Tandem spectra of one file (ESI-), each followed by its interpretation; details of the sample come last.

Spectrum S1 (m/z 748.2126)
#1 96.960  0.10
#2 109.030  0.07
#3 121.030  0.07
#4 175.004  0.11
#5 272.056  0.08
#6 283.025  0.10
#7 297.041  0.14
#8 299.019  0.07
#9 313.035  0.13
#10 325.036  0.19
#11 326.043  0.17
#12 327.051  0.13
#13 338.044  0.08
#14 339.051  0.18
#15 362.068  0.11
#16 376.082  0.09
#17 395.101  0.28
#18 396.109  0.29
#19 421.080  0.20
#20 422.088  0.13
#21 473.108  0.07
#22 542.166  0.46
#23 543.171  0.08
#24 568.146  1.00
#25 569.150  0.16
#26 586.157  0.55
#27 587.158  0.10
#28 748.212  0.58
Unassigned. Collision energy 27.5.

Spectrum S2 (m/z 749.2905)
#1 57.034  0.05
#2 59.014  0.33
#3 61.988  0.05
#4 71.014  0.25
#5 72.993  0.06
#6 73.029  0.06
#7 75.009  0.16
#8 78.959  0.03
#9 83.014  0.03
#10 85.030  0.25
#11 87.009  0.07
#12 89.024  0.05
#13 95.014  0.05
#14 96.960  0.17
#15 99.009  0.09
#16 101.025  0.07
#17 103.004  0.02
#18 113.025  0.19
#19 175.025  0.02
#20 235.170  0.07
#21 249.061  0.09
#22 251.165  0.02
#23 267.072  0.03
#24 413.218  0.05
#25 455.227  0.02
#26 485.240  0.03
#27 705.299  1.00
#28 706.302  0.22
Ion C33H49O19-, likely [M-H]- of C33H50O19; structure open. Collision energy 27.5.
Peaks:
  57.034: C3H5O-
  59.014: C2H3O2-
  71.014: C3H3O2-
  72.993: C2HO3-
  73.029: C3H5O2-
  75.009: C2H3O3-
  85.030: C4H5O2-
  87.009: C3H3O3-
  89.024: C3H5O3-
  95.014: C5H3O2-
  99.009: C4H3O3-
  101.025: C4H5O3-
  113.025: C5H5O3-
  235.170: C15H23O2-
  249.061: C9H13O8-
  413.218: C21H33O8-
  705.299: C32H49O17- (loss of CO2)

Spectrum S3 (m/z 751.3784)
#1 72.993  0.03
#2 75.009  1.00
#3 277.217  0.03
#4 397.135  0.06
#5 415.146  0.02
Unassigned. Collision energy 27.5.

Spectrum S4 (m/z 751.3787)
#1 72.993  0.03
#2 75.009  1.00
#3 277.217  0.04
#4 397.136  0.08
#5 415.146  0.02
Unassigned. Collision energy 27.5.

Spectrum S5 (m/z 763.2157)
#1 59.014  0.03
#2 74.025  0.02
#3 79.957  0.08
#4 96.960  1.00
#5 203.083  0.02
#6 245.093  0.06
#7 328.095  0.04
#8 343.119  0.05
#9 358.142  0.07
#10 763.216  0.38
No annotation. Collision energy 27.5.

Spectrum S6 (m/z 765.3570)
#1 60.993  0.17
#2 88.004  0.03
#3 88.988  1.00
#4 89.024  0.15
No annotation. Collision energy 27.5.

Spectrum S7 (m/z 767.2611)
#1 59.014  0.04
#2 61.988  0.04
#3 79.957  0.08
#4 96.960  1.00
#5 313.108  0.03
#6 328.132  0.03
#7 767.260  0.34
No annotation. Collision energy 27.5.

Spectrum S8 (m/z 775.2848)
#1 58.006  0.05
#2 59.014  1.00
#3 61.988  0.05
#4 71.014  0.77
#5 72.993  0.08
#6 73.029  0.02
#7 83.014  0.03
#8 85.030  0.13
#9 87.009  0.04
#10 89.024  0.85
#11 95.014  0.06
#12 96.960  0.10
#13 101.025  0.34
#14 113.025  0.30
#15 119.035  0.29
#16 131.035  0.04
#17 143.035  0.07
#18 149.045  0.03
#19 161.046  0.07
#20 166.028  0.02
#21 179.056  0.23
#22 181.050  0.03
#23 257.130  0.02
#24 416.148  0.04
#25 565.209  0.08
Ion C38H47O17-, likely [M-H]- of C38H48O17; structure open. Collision energy 27.5.
Peaks:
  59.014: C2H3O2-
  71.014: C3H3O2-
  72.993: C2HO3-
  85.030: C4H5O2-
  87.009: C3H3O3-
  89.024: C3H5O3-
  95.014: C5H3O2-
  101.025: C4H5O3-
  113.025: C5H5O3-
  119.035: C4H7O4-
  143.035: C6H7O4-
  161.046: C6H9O5-
  179.056: C6H11O6-
  565.209: C31H33O10-

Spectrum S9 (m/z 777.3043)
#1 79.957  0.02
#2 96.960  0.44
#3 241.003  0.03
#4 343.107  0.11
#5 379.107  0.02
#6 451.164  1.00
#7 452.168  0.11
Unassigned. Collision energy 27.5.

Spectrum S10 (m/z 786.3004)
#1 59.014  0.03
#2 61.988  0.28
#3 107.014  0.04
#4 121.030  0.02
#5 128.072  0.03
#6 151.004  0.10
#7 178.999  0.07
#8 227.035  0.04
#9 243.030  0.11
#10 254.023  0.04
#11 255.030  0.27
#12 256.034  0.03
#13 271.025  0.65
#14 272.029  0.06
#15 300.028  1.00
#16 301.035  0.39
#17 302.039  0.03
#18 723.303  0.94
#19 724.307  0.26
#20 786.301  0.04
Not annotated. Collision energy 27.5.

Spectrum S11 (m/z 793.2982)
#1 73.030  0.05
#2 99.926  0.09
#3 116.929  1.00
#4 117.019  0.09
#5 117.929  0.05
Not annotated. Collision energy 27.5.

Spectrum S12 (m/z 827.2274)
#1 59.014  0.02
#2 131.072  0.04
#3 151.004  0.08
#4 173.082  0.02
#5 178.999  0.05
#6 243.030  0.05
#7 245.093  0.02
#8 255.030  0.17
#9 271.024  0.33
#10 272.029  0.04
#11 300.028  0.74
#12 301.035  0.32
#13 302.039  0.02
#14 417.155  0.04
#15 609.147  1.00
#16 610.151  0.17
Ion formula C36H43O22-; adduct and structure open. Collision energy 27.5.
Peaks:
  131.072: C6H11O3-
  243.030: C13H7O5-
  300.028: C15H8O7-•
  301.035: C15H9O7-
  609.147: C27H29O16-

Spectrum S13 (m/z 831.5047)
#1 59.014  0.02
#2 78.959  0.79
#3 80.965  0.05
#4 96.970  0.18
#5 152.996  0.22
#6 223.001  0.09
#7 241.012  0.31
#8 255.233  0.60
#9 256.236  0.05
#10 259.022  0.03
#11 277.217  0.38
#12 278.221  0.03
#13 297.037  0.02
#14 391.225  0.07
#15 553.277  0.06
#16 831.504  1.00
Lipid: PI 16:0_18:3 (C43H77O13P, [M-H]-). Collision energy 27.5.
Peaks:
  78.959: O3P-
  96.970: H2O4P-
  152.996: C3H6O5P-
  223.001: C6H8O7P-
  241.012: C6H10O8P-
  255.233: C16H31O2-
  277.217: C18H29O2-
  391.225: C19H36O6P-
  553.277: C25H46O11P-
  831.504: precursor

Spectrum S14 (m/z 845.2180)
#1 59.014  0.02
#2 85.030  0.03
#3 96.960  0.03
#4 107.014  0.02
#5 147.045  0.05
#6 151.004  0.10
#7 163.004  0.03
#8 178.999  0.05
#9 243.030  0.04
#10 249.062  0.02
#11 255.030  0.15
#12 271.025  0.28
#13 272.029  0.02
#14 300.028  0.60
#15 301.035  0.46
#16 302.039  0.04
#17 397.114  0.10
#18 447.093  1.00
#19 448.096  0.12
No confident match or formula. Collision energy 27.5.

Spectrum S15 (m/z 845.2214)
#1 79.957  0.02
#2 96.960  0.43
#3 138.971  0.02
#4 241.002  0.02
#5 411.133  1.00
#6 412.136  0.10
No annotation. Collision energy 27.5.

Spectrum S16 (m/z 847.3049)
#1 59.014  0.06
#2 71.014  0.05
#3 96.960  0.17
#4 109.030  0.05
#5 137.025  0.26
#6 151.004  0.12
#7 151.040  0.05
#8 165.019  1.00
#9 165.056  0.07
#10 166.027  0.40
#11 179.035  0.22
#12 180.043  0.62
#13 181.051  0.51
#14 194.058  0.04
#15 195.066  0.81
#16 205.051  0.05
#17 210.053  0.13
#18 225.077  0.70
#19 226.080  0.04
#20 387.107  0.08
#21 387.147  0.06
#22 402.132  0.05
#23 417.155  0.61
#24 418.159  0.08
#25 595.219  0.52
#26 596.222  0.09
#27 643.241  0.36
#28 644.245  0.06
Ion C41H51O19-, likely [M-H]- of C41H52O19; structure open. Collision energy 27.5.
Peaks:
  59.014: C2H3O2-
  71.014: C3H3O2-
  109.030: C6H5O2-
  137.025: C7H5O3-
  151.040: C8H7O3-
  165.019: C8H5O4-
  165.056: C9H9O3-
  166.027: C8H6O4-•
  179.035: C9H7O4-
  180.043: C9H8O4-•
  181.051: C9H9O4-
  195.066: C10H11O4-
  205.051: C11H9O4-
  210.053: C10H10O5-•
  225.077: C11H13O5-
  387.147: C21H23O7-
  417.155: C22H25O8-
  595.219: C32H35O11-
  643.241: C33H39O13-

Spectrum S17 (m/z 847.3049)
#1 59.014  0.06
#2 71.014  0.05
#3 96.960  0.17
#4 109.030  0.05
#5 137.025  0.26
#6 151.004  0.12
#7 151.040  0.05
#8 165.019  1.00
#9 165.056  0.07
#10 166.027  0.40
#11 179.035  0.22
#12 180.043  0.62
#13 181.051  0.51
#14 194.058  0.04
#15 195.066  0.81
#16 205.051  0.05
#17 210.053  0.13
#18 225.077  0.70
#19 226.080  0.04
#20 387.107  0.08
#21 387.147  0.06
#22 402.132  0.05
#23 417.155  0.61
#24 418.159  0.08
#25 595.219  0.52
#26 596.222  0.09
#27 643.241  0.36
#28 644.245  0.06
Ion C41H51O19-, likely [M-H]- of C41H52O19; structure open. Collision energy 27.5.
Peaks:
  59.014: C2H3O2-
  71.014: C3H3O2-
  109.030: C6H5O2-
  137.025: C7H5O3-
  151.040: C8H7O3-
  165.019: C8H5O4-
  165.056: C9H9O3-
  166.027: C8H6O4-•
  179.035: C9H7O4-
  180.043: C9H8O4-•
  181.051: C9H9O4-
  195.066: C10H11O4-
  205.051: C11H9O4-
  210.053: C10H10O5-•
  225.077: C11H13O5-
  387.147: C21H23O7-
  417.155: C22H25O8-
  595.219: C32H35O11-
  643.241: C33H39O13-

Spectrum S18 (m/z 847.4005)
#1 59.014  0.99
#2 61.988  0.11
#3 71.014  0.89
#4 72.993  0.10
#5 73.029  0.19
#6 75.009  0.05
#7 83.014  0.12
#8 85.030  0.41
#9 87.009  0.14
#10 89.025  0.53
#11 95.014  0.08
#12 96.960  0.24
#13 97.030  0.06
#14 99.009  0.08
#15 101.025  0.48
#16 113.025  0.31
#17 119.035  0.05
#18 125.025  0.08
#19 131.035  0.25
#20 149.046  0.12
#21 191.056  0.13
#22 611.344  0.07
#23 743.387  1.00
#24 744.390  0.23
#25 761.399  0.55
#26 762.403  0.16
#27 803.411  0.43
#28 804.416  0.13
Ion formula C40H63O19-; adduct and structure open. Collision energy 27.5.
Peaks:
  59.014: C2H3O2-
  71.014: C3H3O2-
  72.993: C2HO3-
  73.029: C3H5O2-
  75.009: C2H3O3-
  83.014: C4H3O2-
  85.030: C4H5O2-
  87.009: C3H3O3-
  89.025: C3H5O3-
  95.014: C5H3O2-
  97.030: C5H5O2-
  99.009: C4H3O3-
  101.025: C4H5O3-
  113.025: C5H5O3-
  119.035: C4H7O4-
  125.025: C6H5O3-
  131.035: C5H7O4-
  149.046: C5H9O5-
  191.056: C7H11O6-
  611.344: C32H51O11-
  743.387: C37H59O15-
  761.399: C37H61O16- (loss of C3H2O3)
  803.411: C39H63O17- (loss of CO2)

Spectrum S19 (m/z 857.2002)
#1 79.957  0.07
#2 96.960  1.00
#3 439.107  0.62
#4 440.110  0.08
Not annotated. Collision energy 27.5.

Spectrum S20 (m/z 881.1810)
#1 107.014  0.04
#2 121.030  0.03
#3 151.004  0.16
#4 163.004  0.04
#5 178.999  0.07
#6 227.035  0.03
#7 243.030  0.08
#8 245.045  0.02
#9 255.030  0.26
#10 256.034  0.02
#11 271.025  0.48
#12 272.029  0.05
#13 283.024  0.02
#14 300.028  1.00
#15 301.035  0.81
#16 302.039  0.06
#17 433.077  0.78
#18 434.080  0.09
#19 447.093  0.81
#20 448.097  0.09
Not annotated. Collision energy 27.5.

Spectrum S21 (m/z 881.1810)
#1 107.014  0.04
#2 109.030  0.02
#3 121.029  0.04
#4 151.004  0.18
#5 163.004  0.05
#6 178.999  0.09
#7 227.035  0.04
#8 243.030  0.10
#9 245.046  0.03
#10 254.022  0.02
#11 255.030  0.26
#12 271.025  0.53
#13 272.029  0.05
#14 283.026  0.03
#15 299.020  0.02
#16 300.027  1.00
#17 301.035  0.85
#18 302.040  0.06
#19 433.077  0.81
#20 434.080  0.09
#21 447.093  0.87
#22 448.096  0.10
No annotation. Collision energy 27.5.

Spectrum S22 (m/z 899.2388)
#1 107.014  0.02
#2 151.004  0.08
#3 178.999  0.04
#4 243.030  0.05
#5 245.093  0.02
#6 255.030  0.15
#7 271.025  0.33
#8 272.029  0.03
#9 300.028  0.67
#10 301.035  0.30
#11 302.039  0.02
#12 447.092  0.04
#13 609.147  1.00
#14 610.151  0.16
Unassigned. Collision energy 27.5.

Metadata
Species named by the depositors: Pithecellobium dulce
Instrument: Q Exactive
Dataset: Reference metabolome of Pithecellobium dulce, several tissues, redundant spectra removed
